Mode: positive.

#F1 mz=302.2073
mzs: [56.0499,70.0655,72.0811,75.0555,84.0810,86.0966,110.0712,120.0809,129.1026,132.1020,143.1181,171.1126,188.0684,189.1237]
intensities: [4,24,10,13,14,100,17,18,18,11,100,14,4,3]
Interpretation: Ion C14H28N3O4+, likely [M+H]+ of C14H27N3O4; structure open. Estimated probability 0.98. Elutes at 157 s.
Peak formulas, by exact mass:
  70.0655 C4H8N+
  72.0811 C4H10N+
  75.0555 C2H7N2O+
  84.0810 C5H10N+
  86.0966 C5H12N+
  110.0712 C5H8N3+
  120.0809 C8H10N+
  129.1026 C6H13N2O+
  132.1020 C6H14NO2+
  143.1181 C7H15N2O+
  171.1126 C8H15N2O2+

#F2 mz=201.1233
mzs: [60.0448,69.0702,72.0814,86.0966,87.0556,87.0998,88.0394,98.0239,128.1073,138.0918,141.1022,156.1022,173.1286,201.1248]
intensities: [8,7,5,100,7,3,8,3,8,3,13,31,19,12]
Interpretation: The ion is C9H17N2O3+. Class: Carboxylic acids and derivatives. Estimated probability 1.00. Elutes at 126 s.
Peak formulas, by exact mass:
  60.0448 C2H6NO+
  69.0702 C5H9+
  72.0814 C4H10N+
  86.0966 C5H12N+
  87.0556 C3H7N2O+
  88.0394 C3H6NO2+
  128.1073 C7H14NO+ loss of C2H3NO2
  141.1022 C7H13N2O+ loss of C2H4O2
  156.1022 C8H14NO2+ loss of CH3NO
  173.1286 C8H17N2O2+ loss of CO
  201.1248 C9H17N2O3+ precursor

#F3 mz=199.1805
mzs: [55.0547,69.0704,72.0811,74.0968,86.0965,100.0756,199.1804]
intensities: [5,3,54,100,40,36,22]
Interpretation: Ion C11H23N2O+, likely [M+H]+ of C11H22N2O; structure open. Estimated probability 0.89. Elutes at 70 s.
Structure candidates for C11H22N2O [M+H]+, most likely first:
  3-cyclohexyl-1,1-diethylurea, CCN(CC)C(=O)NC1CCCCC1: 0.41
  something else: 0.59
Peak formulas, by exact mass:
  55.0547 C4H7+
  72.0811 C4H10N+
  74.0968 C4H12N+
  86.0965 C5H12N+
  100.0756 C5H10NO+ loss of C6H13N
  199.1804 C11H23N2O+ precursor

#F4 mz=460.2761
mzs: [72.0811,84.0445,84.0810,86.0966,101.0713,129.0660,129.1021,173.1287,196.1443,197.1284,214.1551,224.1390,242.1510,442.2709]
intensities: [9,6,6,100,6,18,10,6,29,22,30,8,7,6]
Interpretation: Ion C20H38N5O7+, likely [M+H]+ of C20H37N5O7; structure open. Estimated probability 0.97. Elutes at 65 s.
Peak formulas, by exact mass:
  72.0811 C4H10N+
  84.0445 C4H6NO+
  84.0810 C5H10N+
  86.0966 C5H12N+
  101.0713 C4H9N2O+
  129.0660 C5H9N2O2+
  129.1021 C6H13N2O+
  173.1287 C8H17N2O2+
  196.1443 C10H18N3O+
  197.1284 C10H17N2O2+
  214.1551 C10H20N3O2+
  224.1390 C11H18N3O2+
  242.1510 C11H20N3O3+

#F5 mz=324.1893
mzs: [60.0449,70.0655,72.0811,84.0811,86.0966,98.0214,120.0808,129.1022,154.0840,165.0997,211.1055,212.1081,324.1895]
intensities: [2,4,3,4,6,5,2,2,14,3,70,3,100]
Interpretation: Ion C14H27N3NaO4+, likely [M+Na]+ of C14H27N3O4; structure open. Estimated probability 0.98. Elutes at 157 s.
Peak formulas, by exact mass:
  70.0655 C4H8N+
  72.0811 C4H10N+
  84.0811 C5H10N+
  86.0966 C5H12N+
  98.0214 C2H5NNaO2+
  154.0840 C6H13NNaO2+
  211.1055 C8H16N2NaO3+
  324.1895 C14H27N3NaO4+ precursor

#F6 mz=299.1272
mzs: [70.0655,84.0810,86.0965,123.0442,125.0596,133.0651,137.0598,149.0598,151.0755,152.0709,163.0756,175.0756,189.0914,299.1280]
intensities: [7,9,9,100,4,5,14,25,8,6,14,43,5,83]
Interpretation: The ion is C18H19O4+. Estimated probability 1.00. Elutes at 142 s.
Peak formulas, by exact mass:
  123.0442 C7H7O2+
  125.0596 C7H9O2+
  133.0651 C9H9O+
  137.0598 C8H9O2+
  149.0598 C9H9O2+
  151.0755 C9H11O2+
  163.0756 C10H11O2+
  175.0756 C11H11O2+
  189.0914 C12H13O2+
  299.1280 C18H19O4+ precursor

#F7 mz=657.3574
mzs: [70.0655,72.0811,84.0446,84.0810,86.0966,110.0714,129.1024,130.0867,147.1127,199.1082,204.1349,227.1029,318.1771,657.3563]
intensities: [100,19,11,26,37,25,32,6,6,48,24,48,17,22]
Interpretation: Ion C28H49N8O10+, likely [M+H]+ of C28H48N8O10; structure open. Class: Polypeptides. Estimated probability 0.99. Elutes at 155 s.
Structure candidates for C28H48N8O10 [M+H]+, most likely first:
  CCC(C)C(NC(=O)C(CCC(=O)O)NC(=O)C1CCCN1)C(=O)NC(CC(N)=O)C(=O)NCC(=O)NC(CCCCN)C(=O)O (in silico): 0.05
  CC(C)CC(NC(=O)C(CCC(=O)O)NC(=O)C1CCCN1)C(=O)NC(CC(N)=O)C(=O)NCC(=O)NC(CCCCN)C(=O)O (in silico): 0.05
  something else: 0.90
Peak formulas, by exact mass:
  70.0655 C4H8N+
  72.0811 C4H10N+
  84.0446 C4H6NO+
  84.0810 C5H10N+
  86.0966 C5H12N+
  110.0714 C5H8N3+
  129.1024 C6H13N2O+
  130.0867 C6H12NO2+
  147.1127 C6H15N2O2+
  199.1082 C9H15N2O3+
  204.1349 C8H18N3O3+
  227.1029 C10H15N2O4+
  318.1771 C12H24N5O5+
  657.3563 C28H49N8O10+ precursor

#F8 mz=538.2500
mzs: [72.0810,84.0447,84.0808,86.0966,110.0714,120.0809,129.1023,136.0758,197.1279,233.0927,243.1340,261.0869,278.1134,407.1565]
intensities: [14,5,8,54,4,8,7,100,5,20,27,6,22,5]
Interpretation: Ion C24H36N5O9+, likely [M+H]+ of C24H35N5O9; structure open. Class: Polypeptides. Estimated probability 0.96. Elutes at 122 s.
Structure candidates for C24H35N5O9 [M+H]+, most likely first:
  CC(C)CC(NC(=O)C(CCC(=O)O)NC(=O)C(CC(N)=O)NC(=O)C(N)Cc1ccc(O)cc1)C(=O)O (in silico): 0.07
  CCC(C)C(NC(=O)C(CCC(=O)O)NC(=O)C(CC(N)=O)NC(=O)C(N)Cc1ccc(O)cc1)C(=O)O (in silico): 0.07
  something else: 0.86
Peak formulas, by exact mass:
  72.0810 C4H10N+
  84.0447 C4H6NO+
  84.0808 C5H10N+
  86.0966 C5H12N+
  110.0714 C5H8N3+
  120.0809 C8H10N+
  129.1023 C6H13N2O+
  136.0758 C8H10NO+
  197.1279 C10H17N2O2+
  233.0927 C12H13N2O3+
  243.1340 C11H19N2O4+
  261.0869 C13H13N2O4+
  278.1134 C13H16N3O4+
  407.1565 C18H23N4O7+

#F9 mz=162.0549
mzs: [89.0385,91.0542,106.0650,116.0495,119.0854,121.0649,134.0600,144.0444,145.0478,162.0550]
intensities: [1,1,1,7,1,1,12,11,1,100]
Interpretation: Ion C9H8NO2+, likely [M+H]+ of C9H7NO2; structure open. Estimated probability 0.96. Elutes at 89 s.
Structure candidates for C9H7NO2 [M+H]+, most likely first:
  Quinoline-4,8-diol, Oc1ccnc2c(O)cccc12: 0.06
  quinoline-2,6-diol, Oc1ccc2nc(O)ccc2c1: 0.05
  1,5-isoquinolinediol, O=c1[nH]ccc2c(O)cccc12: 0.04
  4,6-Dihydroxyquinoline, O=c1cc[nH]c2ccc(O)cc12: 0.04
  something else: 0.81
Peak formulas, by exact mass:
  89.0385 C7H5+ loss of C2H3NO2
  91.0542 C7H7+ loss of C2HNO2
  106.0650 C7H8N+ loss of C2O2
  116.0495 C8H6N+ loss of CH2O2
  134.0600 C8H8NO+ loss of CO
  144.0444 C9H6NO+ loss of H2O
  162.0550 C9H8NO2+ precursor

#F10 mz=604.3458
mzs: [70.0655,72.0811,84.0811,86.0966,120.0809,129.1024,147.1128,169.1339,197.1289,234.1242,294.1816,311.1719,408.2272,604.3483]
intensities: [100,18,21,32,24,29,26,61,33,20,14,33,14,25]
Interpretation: Ion C29H46N7O7+, likely [M+H]+ of C29H45N7O7; structure open. Estimated probability 0.93. Elutes at 153 s.
Structure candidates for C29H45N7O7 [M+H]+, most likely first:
  CC(C)C(NC(=O)C1CCCN1)C(=O)NC(CC(N)=O)C(=O)NC(Cc1ccccc1)C(=O)NC(CCCCN)C(=O)O (in silico): 0.19
  something else: 0.81
Peak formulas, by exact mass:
  70.0655 C4H8N+
  72.0811 C4H10N+
  84.0811 C5H10N+
  86.0966 C5H12N+
  120.0809 C8H10N+
  129.1024 C6H13N2O+
  147.1128 C6H15N2O2+
  169.1339 C9H17N2O+
  197.1289 C10H17N2O2+
  234.1242 C12H16N3O2+
  294.1816 C15H24N3O3+
  311.1719 C14H23N4O4+
  604.3483 C29H46N7O7+ precursor

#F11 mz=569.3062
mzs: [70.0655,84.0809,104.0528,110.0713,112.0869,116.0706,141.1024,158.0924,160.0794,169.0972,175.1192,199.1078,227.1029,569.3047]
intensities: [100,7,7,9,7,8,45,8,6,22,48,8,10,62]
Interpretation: Ion C24H41N8O8+, likely [M+H]+ of C24H40N8O8; structure open. Class: Polypeptides. Estimated probability 0.93. Elutes at 132 s.
Structure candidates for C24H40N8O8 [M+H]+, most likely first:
  CC(N)C(=O)N1CCCC1C(=O)N1CCCC1C(=O)NC(CCC(=O)O)C(=O)NC(CCCNC(=N)N)C(=O)O (in silico): 0.17
  something else: 0.83
Peak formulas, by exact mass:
  70.0655 C4H8N+
  84.0809 C5H10N+
  110.0713 C5H8N3+
  112.0869 C5H10N3+
  116.0706 C5H10NO2+
  141.1024 C7H13N2O+
  158.0924 C6H12N3O2+
  169.0972 C8H13N2O2+
  175.1192 C6H15N4O2+
  199.1078 C9H15N2O3+
  227.1029 C10H15N2O4+
  569.3047 C24H41N8O8+ precursor

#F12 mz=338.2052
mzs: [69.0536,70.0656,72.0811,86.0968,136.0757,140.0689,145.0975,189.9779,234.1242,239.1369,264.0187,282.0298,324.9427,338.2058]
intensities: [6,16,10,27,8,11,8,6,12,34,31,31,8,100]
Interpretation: Ion C15H29N3NaO4+, likely [M+Na]+ of C15H29N3O4; structure open. Estimated probability 0.90. Elutes at 69 s.
Peak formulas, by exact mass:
  70.0656 C4H8N+
  72.0811 C4H10N+
  86.0968 C5H12N+
  136.0757 C8H10NO+
  140.0689 C5H11NNaO2+
  145.0975 C6H13N2O2+
  239.1369 C10H20N2NaO3+ loss of C5H9NO
  338.2058 C15H29N3NaO4+ precursor

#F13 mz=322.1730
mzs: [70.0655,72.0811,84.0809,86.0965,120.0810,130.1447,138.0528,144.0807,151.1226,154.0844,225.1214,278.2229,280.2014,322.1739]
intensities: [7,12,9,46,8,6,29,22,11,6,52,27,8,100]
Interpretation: Ion C14H25N3NaO4+, likely [M+Na]+ of C14H25N3O4; structure open. Estimated probability 0.91. Elutes at 64 s.
Structure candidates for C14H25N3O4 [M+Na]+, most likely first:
  Leu-Ala-Pro, CC(C)CC(N)C(=O)NC(C)C(=O)N1CCCC1C(=O)O: 0.22
  Ile-Ala-Pro, CCC(C)C(N)C(=O)NC(C)C(=O)N1CCCC1C(=O)O: 0.10
  something else: 0.68
Peak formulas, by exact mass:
  70.0655 C4H8N+
  72.0811 C4H10N+
  84.0809 C5H10N+
  86.0965 C5H12N+
  120.0810 C8H10N+
  138.0528 C5H9NNaO2+
  144.0807 C10H10N+
  151.1226 C9H15N2+
  154.0844 C6H13NNaO2+
  225.1214 C9H18N2NaO3+ loss of C5H7NO
  322.1739 C14H25N3NaO4+ precursor

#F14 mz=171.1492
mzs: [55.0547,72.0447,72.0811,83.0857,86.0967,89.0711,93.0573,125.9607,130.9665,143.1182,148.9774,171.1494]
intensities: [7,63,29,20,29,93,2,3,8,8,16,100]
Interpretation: Ion C9H19N2O+, likely [M+H]+ of C9H18N2O; structure open. Estimated probability 0.98. Elutes at 125 s.
Structure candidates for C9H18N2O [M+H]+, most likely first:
  3-Cyclohexyl-1,1-dimethylurea, CN(C)C(=O)NC1CCCCC1: 0.17
  something else: 0.83
Peak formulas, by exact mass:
  55.0547 C4H7+
  72.0447 C3H6NO+ loss of C6H13N
  72.0811 C4H10N+ loss of C5H9NO
  83.0857 C6H11+ loss of C3H8N2O
  86.0967 C5H12N+ loss of C4H7NO
  89.0711 C3H9N2O+ loss of C6H10
  143.1182 C7H15N2O+ loss of C2H4
  171.1494 C9H19N2O+ precursor

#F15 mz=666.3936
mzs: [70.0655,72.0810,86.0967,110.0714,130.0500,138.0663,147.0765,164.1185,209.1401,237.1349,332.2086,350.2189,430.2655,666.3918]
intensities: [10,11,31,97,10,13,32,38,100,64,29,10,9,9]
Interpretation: Ion C30H52N9O8+, likely [M+H]+ of C30H51N9O8; structure open. Estimated probability 0.95. Elutes at 145 s.
Peak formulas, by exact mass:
  70.0655 C4H8N+
  72.0810 C4H10N+
  86.0967 C5H12N+
  110.0714 C5H8N3+
  130.0500 C5H8NO3+
  138.0663 C6H8N3O+
  147.0765 C5H11N2O3+
  164.1185 C9H14N3+
  209.1401 C10H17N4O+
  237.1349 C11H17N4O2+
  430.2655 C19H36N5O6+
  666.3918 C30H52N9O8+ precursor

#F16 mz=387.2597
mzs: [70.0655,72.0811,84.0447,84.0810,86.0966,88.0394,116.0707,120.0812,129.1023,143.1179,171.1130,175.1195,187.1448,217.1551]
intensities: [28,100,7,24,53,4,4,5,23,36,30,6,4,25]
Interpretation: Ion C18H35N4O5+, likely [M+H]+ of C18H34N4O5; structure open. Class: Polypeptides. Estimated probability 0.96. Elutes at 126 s.
Peak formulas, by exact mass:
  70.0655 C4H8N+
  72.0811 C4H10N+
  84.0447 C4H6NO+
  84.0810 C5H10N+
  86.0966 C5H12N+
  88.0394 C3H6NO2+
  116.0707 C5H10NO2+
  120.0812 C8H10N+
  129.1023 C6H13N2O+
  143.1179 C7H15N2O+
  171.1130 C8H15N2O2+
  175.1195 C6H15N4O2+
  187.1448 C9H19N2O2+
  217.1551 C10H21N2O3+

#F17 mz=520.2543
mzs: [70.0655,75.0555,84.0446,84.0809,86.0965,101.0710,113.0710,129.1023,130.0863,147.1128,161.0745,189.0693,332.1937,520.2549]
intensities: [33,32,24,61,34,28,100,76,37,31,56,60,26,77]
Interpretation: Ion C20H38N7O7S+, likely [M+H]+ of C20H37N7O7S; structure open. Class: Polypeptides. Estimated probability 0.99. Elutes at 138 s.
Structure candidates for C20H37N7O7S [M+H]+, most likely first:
  CSCCC(NC(=O)CN)C(=O)NCC(=O)NC(CCC(N)=O)C(=O)NC(CCCCN)C(=O)O (in silico): 0.21
  something else: 0.79
Peak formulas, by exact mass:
  70.0655 C4H8N+
  75.0555 C2H7N2O+
  84.0446 C4H6NO+
  84.0809 C5H10N+
  86.0965 C5H12N+
  101.0710 C4H9N2O+
  113.0710 C5H9N2O+
  129.1023 C6H13N2O+
  130.0863 C6H12NO2+
  147.1128 C6H15N2O2+
  161.0745 C6H13N2OS+
  332.1937 C13H26N5O5+
  520.2549 C20H38N7O7S+ precursor

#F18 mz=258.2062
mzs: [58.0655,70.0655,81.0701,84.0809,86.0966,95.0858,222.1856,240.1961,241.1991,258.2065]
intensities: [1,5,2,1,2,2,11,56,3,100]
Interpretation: Ion C14H28NO3+, likely [M+H]+ of C14H27NO3; structure open. Estimated probability 0.95. Elutes at 155 s.
Structure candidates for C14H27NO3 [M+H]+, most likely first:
  CC1NC(CCCCCCCC(=O)O)CCC1O: 0.21
  something else: 0.79
Peak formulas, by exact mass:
  70.0655 C4H8N+
  95.0858 C7H11+
  222.1856 C14H24NO+ loss of 2 H2O
  240.1961 C14H26NO2+ loss of H2O
  258.2065 C14H28NO3+ precursor

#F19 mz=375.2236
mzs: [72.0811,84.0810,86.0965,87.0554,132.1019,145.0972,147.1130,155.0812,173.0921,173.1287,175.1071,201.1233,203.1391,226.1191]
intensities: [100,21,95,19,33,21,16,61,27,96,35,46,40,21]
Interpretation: Ion C16H31N4O6+, likely [M+H]+ of C16H30N4O6; structure open. Estimated probability 0.93. Elutes at 46 s.
Peak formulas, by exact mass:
  72.0811 C4H10N+
  84.0810 C5H10N+
  86.0965 C5H12N+
  87.0554 C3H7N2O+
  132.1019 C6H14NO2+
  145.0972 C6H13N2O2+
  147.1130 C6H15N2O2+
  155.0812 C7H11N2O2+
  173.0921 C7H13N2O3+
  173.1287 C8H17N2O2+
  175.1071 C7H15N2O3+
  201.1233 C9H17N2O3+
  203.1391 C9H19N2O3+
  226.1191 C10H16N3O3+

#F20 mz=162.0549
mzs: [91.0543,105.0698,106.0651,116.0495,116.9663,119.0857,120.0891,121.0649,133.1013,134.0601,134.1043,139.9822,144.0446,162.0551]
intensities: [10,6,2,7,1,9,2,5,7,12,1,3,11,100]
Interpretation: Ion C9H8NO2+, likely [M+H]+ of C9H7NO2; structure open. Estimated probability 0.98. Elutes at 59 s.
Structure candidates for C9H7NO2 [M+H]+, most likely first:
  3-hydroxy-1H-quinolin-2-one, O=c1[nH]c2ccccc2cc1O: 0.12
  2,8-Quinolinediol, O=c1ccc2cccc(O)c2[nH]1: 0.07
  quinoline-2,6-diol, Oc1ccc2nc(O)ccc2c1: 0.06
  2,4-Quinolinediol, Oc1cc(O)c2ccccc2n1: 0.05
  something else: 0.70
Peak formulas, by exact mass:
  91.0543 C7H7+ loss of C2HNO2
  106.0651 C7H8N+ loss of C2O2
  116.0495 C8H6N+ loss of CH2O2
  134.0601 C8H8NO+ loss of CO
  144.0446 C9H6NO+ loss of H2O
  162.0551 C9H8NO2+ precursor

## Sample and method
Species: Mus musculus
Acquired on: Q Exactive
Study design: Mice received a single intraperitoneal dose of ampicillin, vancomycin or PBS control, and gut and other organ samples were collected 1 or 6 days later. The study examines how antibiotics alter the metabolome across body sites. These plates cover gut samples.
Extract: methanol-water (1:1)
Method: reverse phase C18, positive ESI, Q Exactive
Project: ABX 3D Mouse Plates 1-16
